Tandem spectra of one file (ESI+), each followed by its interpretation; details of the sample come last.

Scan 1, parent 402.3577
strong (>30%): 283.262 [C18H35O2+]
medium (5-30%): 402.358 [precursor] 284.266
weak (<5%): 119.930
Best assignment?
Ion formula C23H48NO4+; adduct and structure open. Elutes at 406 s.

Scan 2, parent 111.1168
strong (>30%): 69.070 [C5H9+ (C3H6 lost)]
medium (5-30%): 55.055 [C4H7+ (C4H8 lost)] 88.004 70.942 97.010
weak (<5%): 83.086 [C6H11+ (C2H4 lost)] 70.073 89.002 88.952 57.070 87.004 53.003 70.065 98.007 70.029 83.061 67.055 56.965
Which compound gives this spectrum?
Ion formula C8H15+; adduct and structure open. Elutes at 330 s.

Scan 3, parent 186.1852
strong (>30%): 186.185 [precursor] 116.107 [C6H14NO+ (C5H10 lost)]
medium (5-30%): 84.960 71.086 [C5H11+] 88.021
weak (<5%): 98.986 102.860
What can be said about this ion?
C11H24NO+; most likely C11H23NO as [M+H]+. No structure assigned. Elutes at 334 s.
Candidates for C11H23NO [M+H]+, with the chance of each: CCC(C)CNC(=O)C(C)C(C)C (in silico) (12%); N-[(2S)-2-methylbutyl]hexanamide, CCCCCC(=O)NCC(C)CC (8%); 3-methyl-N-(2-methylbutyl)pentanamide, CCC(C)CNC(=O)CC(C)CC (8%); N-pentylhexanamide, CCCCCNC(=O)CCCCC (7%); something else (65%)

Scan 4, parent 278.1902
strong (>30%): 278.190 [precursor] 233.132 [C18H17+ (C2H7N lost)] 91.054 [C7H7+] 80.948
medium (5-30%): 105.070 [C8H9+] 117.070 [C9H9+] 191.085 [C15H11+ (C5H13N lost)] 84.081 [C5H10N+] 218.109 [C17H14+•] 155.086 [C12H11+]
weak (<5%): 205.101 [C16H13+ (C4H11N lost)] 58.066 [C3H8N+] 234.136 90.977 218.855 178.077 150.164 100.054
Best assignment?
Ion formula C20H24N+; adduct and structure open. Elutes at 353 s.

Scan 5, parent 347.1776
strong (>30%): 235.052 [C12H12O3P+] 291.113 [C16H20O3P+ (C4H8 lost)] 347.175 [precursor]
medium (5-30%): 57.070 [C4H9+] 95.049 167.993 78.875
Annotation?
C20H28O3P+; most likely C20H27O3P as [M+H]+. No structure assigned. Elutes at 549 s.
Candidates for C20H27O3P [M+H]+, with the chance of each: CC(C)(C)c1ccc(O[PH](=O)Oc2ccc(C(C)(C)C)cc2)cc1 (in silico) (11%); bis(4-butan-2-ylphenyl) hydrogen phosphite, CCC(C)c1ccc(OP(O)Oc2ccc(C(C)CC)cc2)cc1 (6%); bis(3-tert-butylphenyl) hydrogen phosphite, CC(C)(C)c1cccc(OP(O)Oc2cccc(C(C)(C)C)c2)c1 (4%); CC(C)(C)c1ccccc1O[PH](=O)Oc1ccccc1C(C)(C)C (in silico) (3%); (4-tert-butylphenoxy)-(4-tert-butylphenyl)phosphinic acid, CC(C)(C)c1ccc(OP(=O)(O)c2ccc(C(C)(C)C)cc2)cc1 (3%); something else (73%)

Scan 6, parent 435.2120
strong (>30%): 321.144 [C12H27NaO6P+] 146.981 [C2H5NaO4P+]
medium (5-30%): 115.075 [C6H11O2+] 80.948 90.977 358.218 203.045 [C6H13NaO4P+] 101.062 211.181
weak (<5%): 81.900
Identity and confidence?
C18H37NaO8P+; most likely C18H37O8P as [M+Na]+. No structure assigned. Elutes at 373 s.
Candidates for C18H37O8P [M+Na]+, with the chance of each: bis(2-butoxyethyl) 2-(4-oxobutoxy)ethyl phosphate, CCCCOCCOP(=O)(OCCOCCCC)OCCOCCCC=O (11%); CCCCOCCOP(=O)(OCCOCCCC)OCCOC(=O)CCC (in silico) (8%); CCCCOCCOP(=O)(OCCOCCCC)OCCOC(=O)C(C)C (in silico) (3%); something else (78%)

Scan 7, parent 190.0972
strong (>30%): 190.097 [precursor] 148.087 [C8H10N3+ (C2H2O lost)] 149.082 173.082 108.056 [C5H6N3+ (C5H6O lost)]
medium (5-30%): 107.060 [C6H7N2+ (C4H5NO lost)] 149.071 [C8H9N2O+ (C2H3N lost)] 150.066 [C7H8N3O+ (C3H4 lost)] 172.087 [C10H10N3+ (H2O lost)] 149.107 109.040 [C5H5N2O+ (C5H7N lost)] 162.102 [C9H12N3+ (CO lost)]
weak (<5%): 147.090 150.102 163.098 163.086 [C9H11N2O+ (HCN lost)] 108.081 [C7H10N+ (C3H2N2O lost)] 122.071 [C6H8N3+ (C4H4O lost)]
Identity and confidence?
Ion formula C10H12N3O+; adduct and structure open. Elutes at 703 s.

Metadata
Species named by the depositors: Mus musculus
Mass spectrometer: Q Exactive
Preparation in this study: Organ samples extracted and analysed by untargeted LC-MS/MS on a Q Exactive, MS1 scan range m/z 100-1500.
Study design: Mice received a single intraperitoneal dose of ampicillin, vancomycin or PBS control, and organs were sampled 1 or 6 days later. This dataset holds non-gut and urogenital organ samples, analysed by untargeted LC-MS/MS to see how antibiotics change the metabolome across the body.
Study: ABX 3D Mouse Plates 22-28
